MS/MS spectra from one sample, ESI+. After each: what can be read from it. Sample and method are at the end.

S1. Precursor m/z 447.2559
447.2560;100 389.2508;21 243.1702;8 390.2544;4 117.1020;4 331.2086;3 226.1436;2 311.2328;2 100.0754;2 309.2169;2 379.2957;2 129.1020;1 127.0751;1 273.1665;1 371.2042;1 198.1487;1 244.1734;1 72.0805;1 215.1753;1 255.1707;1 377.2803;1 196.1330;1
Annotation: C20H40NaO9+; most likely C20H40O9 as [M+Na]+. No structure assigned. (p = 0.92). It comes off at 654 s.
Ranked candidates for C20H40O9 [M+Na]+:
CC(O)COC(C)COC(C)COC(C)COC(C)COC(C)COCC(=O)O (in silico): 0.05
CC(CO)OCC(C)OCC(C)OCC(C)OCC(C)OCC(C)OCC(=O)O (in silico): 0.05
O=C(O)COCCCOCCCOCCCOCCCOCCCOCCCO (in silico): 0.03
other: 0.87
Peak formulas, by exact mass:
447.2560 C20H40NaO9+ (precursor)
389.2508 C18H38NaO7+ (C2H2O2 lost)
371.2042 C17H32NaO7+ (C3H8O2 lost)
331.2086 C15H32NaO6+ (C5H8O3 lost)
273.1665 C12H26NaO5+ (C8H14O4 lost)
127.0751 C7H11O2+

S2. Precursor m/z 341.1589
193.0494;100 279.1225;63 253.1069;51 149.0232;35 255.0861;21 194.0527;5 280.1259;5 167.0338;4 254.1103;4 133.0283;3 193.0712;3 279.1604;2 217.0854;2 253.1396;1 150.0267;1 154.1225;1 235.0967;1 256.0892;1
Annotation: C17H25O7+; most likely C17H24O7 as [M+H]+. No structure assigned. (p = 0.96). It comes off at 653 s.
Peak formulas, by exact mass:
279.1225 C15H19O5+ (C2H6O2 lost)
255.0861 C12H15O6+ (C5H10O lost)
253.1069 C13H17O5+ (C4H8O2 lost)
193.0494 C10H9O4+ (C7H16O3 lost)
167.0338 C8H7O4+ (C9H18O3 lost)
149.0232 C8H5O3+ (C9H20O4 lost)

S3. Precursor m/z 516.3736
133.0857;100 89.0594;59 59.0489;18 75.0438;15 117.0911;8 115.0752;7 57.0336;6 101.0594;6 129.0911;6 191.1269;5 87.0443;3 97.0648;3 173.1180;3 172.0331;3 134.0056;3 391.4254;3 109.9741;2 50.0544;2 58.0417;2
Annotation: C24H54NO10+; most likely C24H50O10 as [M+NH4]+. No structure assigned. Class: Organooxygen compounds. (p = 0.94). It comes off at 665 s.
Peak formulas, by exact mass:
191.1269 C9H19O4+
133.0857 C6H13O3+
129.0911 C7H13O2+
117.0911 C6H13O2+
115.0752 C6H11O2+
101.0594 C5H9O2+
89.0594 C4H9O2+
75.0438 C3H7O2+
59.0489 C3H7O+
57.0336 C3H5O+

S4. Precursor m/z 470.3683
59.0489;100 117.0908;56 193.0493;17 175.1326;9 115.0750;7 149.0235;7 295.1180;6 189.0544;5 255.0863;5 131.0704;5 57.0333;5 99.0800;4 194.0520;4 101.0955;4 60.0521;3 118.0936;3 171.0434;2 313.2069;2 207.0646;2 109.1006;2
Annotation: C23H52NO8+; most likely C23H48O8 as [M+NH4]+. No structure assigned. (p = 0.94). It comes off at 700 s.
Ranked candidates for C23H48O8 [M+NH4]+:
CCOCC(C)OCC(C)OCC(C)OCC(C)OCC(C)OCC(C)OCC(C)O: 0.19
CCOC(C)COC(C)COC(C)COC(C)COC(C)COC(C)COC(C)CO: 0.18
other: 0.63
Peak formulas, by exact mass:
175.1326 C9H19O3+
131.0704 C6H11O3+
117.0908 C6H13O2+
115.0750 C6H11O2+
99.0800 C6H11O+
59.0489 C3H7O+
57.0333 C3H5O+

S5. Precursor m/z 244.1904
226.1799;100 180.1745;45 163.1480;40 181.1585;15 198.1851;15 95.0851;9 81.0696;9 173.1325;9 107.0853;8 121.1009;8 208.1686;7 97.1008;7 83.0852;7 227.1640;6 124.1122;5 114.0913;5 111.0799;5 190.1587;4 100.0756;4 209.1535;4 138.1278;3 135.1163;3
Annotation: C13H26NO3+; most likely C13H25NO3 as [M+H]+. No structure assigned. (p = 0.98). It comes off at 710 s.
Ranked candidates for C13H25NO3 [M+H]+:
13-amino-13-oxotridecanoic acid, NC(=O)CCCCCCCCCCCC(=O)O (in silico): 0.21
other: 0.79
Peak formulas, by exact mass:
227.1640 C13H23O3+ (NH3 lost)
226.1799 C13H24NO2+ (H2O lost)
208.1686 C13H22NO+ (2 H2O lost)
198.1851 C12H24NO+ (CH2O2 lost)
181.1585 C12H21O+ (CH5NO2 lost)
180.1745 C12H22N+ (CH2O2 + H2O lost)
173.1325 C13H17+ (H9NO3 lost)
163.1480 C12H19+ (CH7NO3 lost)
124.1122 C8H14N+ (C5H12O3 lost)
121.1009 C9H13+ (C4H13NO3 lost)
114.0913 C6H12NO+ (C7H14O2 lost)
111.0799 C7H11O+ (C6H15NO2 lost)
107.0853 C8H11+ (C5H15NO3 lost)
97.1008 C7H13+ (C6H13NO3 lost)
95.0851 C7H11+ (C6H15NO3 lost)
83.0852 C6H11+ (C7H15NO3 lost)
81.0696 C6H9+ (C7H17NO3 lost)

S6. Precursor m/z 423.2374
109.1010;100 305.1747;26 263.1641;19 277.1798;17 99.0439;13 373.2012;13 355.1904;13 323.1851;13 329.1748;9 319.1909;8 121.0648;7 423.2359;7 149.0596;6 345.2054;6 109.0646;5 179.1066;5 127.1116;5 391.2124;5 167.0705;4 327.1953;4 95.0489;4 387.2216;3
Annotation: Composition C23H35O7+; not identified further. (p = 0.97). It comes off at 673 s.
Peak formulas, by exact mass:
423.2359 C23H35O7+ (precursor)
373.2012 C22H29O5+ (CH6O2 lost)
355.1904 C22H27O4+ (CH8O3 lost)
345.2054 C21H29O4+ (C2H6O3 lost)
329.1748 C20H25O4+ (C3H10O3 lost)
323.1851 C18H27O5+ (C5H8O2 lost)
305.1747 C18H25O4+ (C5H10O3 lost)
277.1798 C17H25O3+ (C6H10O4 lost)
263.1641 C16H23O3+ (C7H12O4 lost)
179.1066 C11H15O2+
149.0596 C9H9O2+
127.1116 C8H15O+
121.0648 C8H9O+
109.1010 C8H13+
109.0646 C7H9O+
99.0439 C5H7O2+

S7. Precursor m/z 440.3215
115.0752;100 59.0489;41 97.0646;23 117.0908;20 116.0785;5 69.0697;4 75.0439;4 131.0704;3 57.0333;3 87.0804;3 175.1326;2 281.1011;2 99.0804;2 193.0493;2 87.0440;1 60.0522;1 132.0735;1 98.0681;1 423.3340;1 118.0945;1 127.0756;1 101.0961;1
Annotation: C21H46NO8+; most likely C21H42O8 as [M+NH4]+. No structure assigned. (p = 0.98). It comes off at 715 s.
Ranked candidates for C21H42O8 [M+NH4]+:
CC(O)COC(C)COC(C)COC(C)COC(C)COC(C)COCC1CO1 (in silico): 0.10
CC(=O)COC(C)COC(C)COC(C)COC(C)COC(C)COC(C)CO (in silico): 0.03
other: 0.87
Peak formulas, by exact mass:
117.0908 C6H13O2+
115.0752 C6H11O2+
97.0646 C6H9O+
75.0439 C3H7O2+
69.0697 C5H9+
59.0489 C3H7O+

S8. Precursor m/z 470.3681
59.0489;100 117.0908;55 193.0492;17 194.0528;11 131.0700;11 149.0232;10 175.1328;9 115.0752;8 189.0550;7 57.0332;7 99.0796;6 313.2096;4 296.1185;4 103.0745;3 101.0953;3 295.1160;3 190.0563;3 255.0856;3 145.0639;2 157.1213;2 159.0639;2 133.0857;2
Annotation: C23H52NO8+; most likely C23H48O8 as [M+NH4]+. No structure assigned. (p = 0.93). It comes off at 701 s.
Ranked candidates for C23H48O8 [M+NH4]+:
CCOC(C)COC(C)COC(C)COC(C)COC(C)COC(C)COC(C)CO: 0.23
CCOCC(C)OCC(C)OCC(C)OCC(C)OCC(C)OCC(C)OCC(C)O: 0.16
other: 0.61
Peak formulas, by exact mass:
175.1328 C9H19O3+
131.0700 C6H11O3+
117.0908 C6H13O2+
115.0752 C6H11O2+
99.0796 C6H11O+
59.0489 C3H7O+
57.0332 C3H5O+

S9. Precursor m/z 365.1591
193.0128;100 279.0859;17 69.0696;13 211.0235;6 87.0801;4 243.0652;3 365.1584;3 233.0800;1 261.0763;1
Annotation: Ion formula probably C19H25O7+. (p = 0.83). It comes off at 663 s.
Peak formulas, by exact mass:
365.1584 C19H25O7+ (precursor)
279.0859 C14H15O6+ (C5H10O lost)
211.0235 C9H7O6+ (C10H18O lost)
193.0128 C9H5O5+ (C10H20O2 lost)
69.0696 C5H9+

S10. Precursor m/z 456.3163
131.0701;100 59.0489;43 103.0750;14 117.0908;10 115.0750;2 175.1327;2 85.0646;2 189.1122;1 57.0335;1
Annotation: C21H46NO9+; most likely C21H42O9 as [M+NH4]+. No structure assigned. Class: Organooxygen compounds. (p = 0.99). It comes off at 699 s.
Ranked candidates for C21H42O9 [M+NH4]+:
CC(O)COC(C)COC(C)COC(C)COC(C)COC(C)COC(C)C(=O)O (in silico): 0.15
CC(O)COC(C)COC(C)COC(C)COC(C)COC(C)COCCC(=O)O: 0.05
other: 0.80
Peak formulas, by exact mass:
131.0701 C6H11O3+
117.0908 C6H13O2+
103.0750 C5H11O2+
59.0489 C3H7O+

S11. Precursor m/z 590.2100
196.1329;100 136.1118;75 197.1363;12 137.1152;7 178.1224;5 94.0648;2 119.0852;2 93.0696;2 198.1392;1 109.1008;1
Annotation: Not annotated. It comes off at 691 s.

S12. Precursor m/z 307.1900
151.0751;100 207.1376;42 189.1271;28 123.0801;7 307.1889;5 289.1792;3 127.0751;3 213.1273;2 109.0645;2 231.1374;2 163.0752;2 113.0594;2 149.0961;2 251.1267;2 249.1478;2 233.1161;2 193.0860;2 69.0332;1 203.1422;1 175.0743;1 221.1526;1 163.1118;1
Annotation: Composition C18H27O4+; not identified further. (p = 0.97). It comes off at 668 s.
Peak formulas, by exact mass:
307.1889 C18H27O4+ (precursor)
207.1376 C13H19O2+ (C5H8O2 lost)
189.1271 C13H17O+ (C5H10O3 lost)
151.0751 C9H11O2+ (C9H16O2 lost)
123.0801 C8H11O+ (C10H16O3 lost)

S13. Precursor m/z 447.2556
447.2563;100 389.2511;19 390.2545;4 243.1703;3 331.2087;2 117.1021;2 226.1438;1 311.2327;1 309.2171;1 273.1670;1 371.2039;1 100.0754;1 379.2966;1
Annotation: C20H40NaO9+; most likely C20H40O9 as [M+Na]+. No structure assigned. (p = 0.91). It comes off at 646 s.
Ranked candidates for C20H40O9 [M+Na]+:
CC(O)COC(C)COC(C)COC(C)COC(C)COC(C)COCC(=O)O (in silico): 0.05
CC(CO)OCC(C)OCC(C)OCC(C)OCC(C)OCC(C)OCC(=O)O (in silico): 0.05
O=C(O)COCCCOCCCOCCCOCCCOCCCOCCCO (in silico): 0.03
other: 0.87
Peak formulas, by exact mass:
447.2563 C20H40NaO9+ (precursor)
389.2511 C18H38NaO7+ (C2H2O2 lost)
371.2039 C17H32NaO7+ (C3H8O2 lost)
331.2087 C15H32NaO6+ (C5H8O3 lost)
273.1670 C12H26NaO5+ (C8H14O4 lost)

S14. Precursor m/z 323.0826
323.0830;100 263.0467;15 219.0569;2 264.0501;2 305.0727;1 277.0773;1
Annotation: No confident match or formula. It comes off at 679 s.

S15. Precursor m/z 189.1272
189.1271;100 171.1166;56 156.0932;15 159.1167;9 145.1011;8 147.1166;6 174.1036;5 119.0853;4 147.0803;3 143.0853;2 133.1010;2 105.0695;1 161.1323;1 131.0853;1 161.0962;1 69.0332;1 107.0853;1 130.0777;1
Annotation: Composition C13H17O+; not identified further. (p = 1.00). It comes off at 672 s.
Peak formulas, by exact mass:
189.1271 C13H17O+ (precursor)
171.1166 C13H15+ (H2O lost)
159.1167 C12H15+ (CH2O lost)
156.0932 C12H12+•
147.1166 C11H15+ (C2H2O lost)
147.0803 C10H11O+ (C3H6 lost)
145.1011 C11H13+ (C2H4O lost)
119.0853 C9H11+ (C4H6O lost)

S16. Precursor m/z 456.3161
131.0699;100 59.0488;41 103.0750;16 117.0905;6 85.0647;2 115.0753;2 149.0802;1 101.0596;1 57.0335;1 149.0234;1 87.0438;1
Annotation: C21H46NO9+; most likely C21H42O9 as [M+NH4]+. No structure assigned. (p = 0.99). It comes off at 709 s.
Ranked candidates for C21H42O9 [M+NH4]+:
CC(O)COC(C)COC(C)COC(C)COC(C)COC(C)COC(C)C(=O)O (in silico): 0.15
CC(O)COC(C)COC(C)COC(C)COC(C)COC(C)COCCC(=O)O: 0.05
other: 0.80
Peak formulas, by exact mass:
131.0699 C6H11O3+
117.0905 C6H13O2+
103.0750 C5H11O2+
59.0488 C3H7O+

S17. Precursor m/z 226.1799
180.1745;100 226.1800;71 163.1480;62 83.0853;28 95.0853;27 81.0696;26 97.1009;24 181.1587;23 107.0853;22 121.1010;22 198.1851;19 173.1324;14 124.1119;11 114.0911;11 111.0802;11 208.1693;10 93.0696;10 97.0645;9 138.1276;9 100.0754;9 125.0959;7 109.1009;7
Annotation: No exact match. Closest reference: Brassylic acid, O=C(O)CCCCCCCCCCCC(=O)O ([M+H-H2O]+ 227.1642), shifted by -0.9840 (+HN -O). 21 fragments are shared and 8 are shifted. Ion formula C13H24NO2+. The link is tentative. It comes off at 708 s.
Peak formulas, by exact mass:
226.1800 C13H24NO2+ (precursor)
208.1693 C13H22NO+ (H2O lost)
181.1587 C12H21O+ (CH3NO lost)
180.1745 C12H22N+ (CH2O2 lost)
173.1324 C13H17+ (2 H2O + NH3 lost)
163.1480 C12H19+ (CH5NO2 lost)
138.1276 C9H16N+ (C4H8O2 lost)
125.0959 C8H13O+ (C5H11NO lost)
124.1119 C8H14N+ (C5H10O2 lost)
121.1010 C9H13+ (C4H11NO2 lost)
114.0911 C6H12NO+ (C7H12O lost)
111.0802 C7H11O+ (C6H13NO lost)
109.1009 C8H13+ (C5H11NO2 lost)
107.0853 C8H11+ (C5H13NO2 lost)
100.0754 C5H10NO+ (C8H14O lost)
97.1009 C7H13+ (C6H11NO2 lost)
97.0645 C6H9O+ (C7H15NO lost)
95.0853 C7H11+ (C6H13NO2 lost)
93.0696 C7H9+ (C6H15NO2 lost)
83.0853 C6H11+ (C7H13NO2 lost)
81.0696 C6H9+ (C7H15NO2 lost)

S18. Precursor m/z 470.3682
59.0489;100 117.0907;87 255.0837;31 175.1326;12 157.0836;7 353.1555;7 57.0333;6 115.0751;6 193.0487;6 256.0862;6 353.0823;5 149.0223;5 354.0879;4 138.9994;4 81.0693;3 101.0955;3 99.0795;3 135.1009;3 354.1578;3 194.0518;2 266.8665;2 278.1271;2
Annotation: C23H52NO8+; most likely C23H48O8 as [M+NH4]+. No structure assigned. (p = 0.95). It comes off at 681 s.
Ranked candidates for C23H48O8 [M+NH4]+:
CCOC(C)COC(C)COC(C)COC(C)COC(C)COC(C)COC(C)CO: 0.24
CCOCC(C)OCC(C)OCC(C)OCC(C)OCC(C)OCC(C)OCC(C)O: 0.15
other: 0.61
Peak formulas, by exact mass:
175.1326 C9H19O3+
117.0907 C6H13O2+
115.0751 C6H11O2+
59.0489 C3H7O+
57.0333 C3H5O+

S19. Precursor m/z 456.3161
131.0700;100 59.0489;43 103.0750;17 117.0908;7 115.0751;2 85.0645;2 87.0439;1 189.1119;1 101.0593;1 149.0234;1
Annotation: C21H46NO9+; most likely C21H42O9 as [M+NH4]+. No structure assigned. Class: Organooxygen compounds. (p = 0.99). It comes off at 710 s.
Ranked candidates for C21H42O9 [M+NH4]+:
CC(O)COC(C)COC(C)COC(C)COC(C)COC(C)COC(C)C(=O)O (in silico): 0.15
CC(O)COC(C)COC(C)COC(C)COC(C)COC(C)COCCC(=O)O: 0.05
other: 0.80
Peak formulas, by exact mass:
131.0700 C6H11O3+
117.0908 C6H13O2+
103.0750 C5H11O2+
59.0489 C3H7O+

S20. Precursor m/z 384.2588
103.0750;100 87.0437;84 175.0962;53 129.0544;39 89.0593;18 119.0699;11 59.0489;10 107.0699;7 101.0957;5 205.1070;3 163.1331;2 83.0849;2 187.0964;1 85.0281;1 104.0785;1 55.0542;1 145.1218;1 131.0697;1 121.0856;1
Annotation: C17H38NO8+; most likely C17H34O8 as [M+NH4]+. No structure assigned. (p = 0.99). It comes off at 666 s.
Peak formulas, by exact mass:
175.0962 C8H15O4+
129.0544 C6H9O3+
119.0699 C5H11O3+
107.0699 C4H11O3+
103.0750 C5H11O2+
101.0957 C6H13O+
89.0593 C4H9O2+
87.0437 C4H7O2+
59.0489 C3H7O+

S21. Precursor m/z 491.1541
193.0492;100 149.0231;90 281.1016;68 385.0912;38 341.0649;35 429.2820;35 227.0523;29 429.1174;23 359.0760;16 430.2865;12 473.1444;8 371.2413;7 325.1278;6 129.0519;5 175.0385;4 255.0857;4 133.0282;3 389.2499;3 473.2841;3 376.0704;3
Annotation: Ion formula probably C24H27O11+. This ion alone may not settle the call. (p = 0.81). It comes off at 716 s.
Peak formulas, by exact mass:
473.1444 C24H25O10+ (H2O lost)
429.1174 C22H21O9+ (C2H6O2 lost)
385.0912 C20H17O8+ (C4H10O3 lost)
359.0760 C18H15O8+ (C6H12O3 lost)
341.0649 C18H13O7+ (C6H14O4 lost)
325.1278 C16H21O7+ (C8H6O4 lost)
281.1016 C14H17O6+
193.0492 C10H9O4+
175.0385 C10H7O3+
149.0231 C8H5O3+

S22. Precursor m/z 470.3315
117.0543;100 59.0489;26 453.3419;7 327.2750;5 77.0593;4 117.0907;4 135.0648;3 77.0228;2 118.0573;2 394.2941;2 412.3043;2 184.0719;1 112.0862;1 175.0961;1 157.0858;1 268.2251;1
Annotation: C22H48NO9+; most likely C22H44O9 as [M+NH4]+. No structure assigned. (p = 0.92). It comes off at 649 s.
Peak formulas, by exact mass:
117.0543 C5H9O3+
77.0593 C3H9O2+
59.0489 C3H7O+

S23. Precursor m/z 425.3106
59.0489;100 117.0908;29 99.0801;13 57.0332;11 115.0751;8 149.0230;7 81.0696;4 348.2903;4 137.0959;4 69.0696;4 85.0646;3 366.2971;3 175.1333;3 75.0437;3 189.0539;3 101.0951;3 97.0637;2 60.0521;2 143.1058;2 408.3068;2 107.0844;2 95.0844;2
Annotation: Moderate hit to PPG (7), CC(O)COC(C)COC(C)COC(C)COC(C)COC(C)COC(C)CO; C21H44O8 as [M+H]+. The formula is firmer than the structure. It comes off at 711 s.
Peak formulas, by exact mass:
175.1333 C9H19O3+
117.0908 C6H13O2+
115.0751 C6H11O2+
99.0801 C6H11O+
59.0489 C3H7O+
57.0332 C3H5O+

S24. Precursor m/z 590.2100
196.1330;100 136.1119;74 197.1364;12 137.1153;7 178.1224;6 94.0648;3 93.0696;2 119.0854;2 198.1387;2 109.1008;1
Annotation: Unknown. It comes off at 693 s.

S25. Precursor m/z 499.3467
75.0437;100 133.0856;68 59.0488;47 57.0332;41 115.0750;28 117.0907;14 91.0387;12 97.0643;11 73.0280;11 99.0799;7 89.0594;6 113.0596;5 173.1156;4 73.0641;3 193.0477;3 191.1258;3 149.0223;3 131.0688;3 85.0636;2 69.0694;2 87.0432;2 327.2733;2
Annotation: Composition C24H51O10+; not identified further. (p = 0.97). It comes off at 658 s.
Peak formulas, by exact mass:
133.0856 C6H13O3+
117.0907 C6H13O2+
115.0750 C6H11O2+
113.0596 C6H9O2+
99.0799 C6H11O+
97.0643 C6H9O+
91.0387 C3H7O3+
89.0594 C4H9O2+
75.0437 C3H7O2+
73.0280 C3H5O2+
59.0488 C3H7O+
57.0332 C3H5O+

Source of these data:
Source given for the study: environmental samples
Mass spectrometer: Q Exactive
Preparation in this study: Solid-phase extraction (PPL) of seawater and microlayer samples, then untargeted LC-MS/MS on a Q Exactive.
This injection: material: filter; setting: seaspray mesocosm; extract: solid-phase extraction (PPL)
Dataset: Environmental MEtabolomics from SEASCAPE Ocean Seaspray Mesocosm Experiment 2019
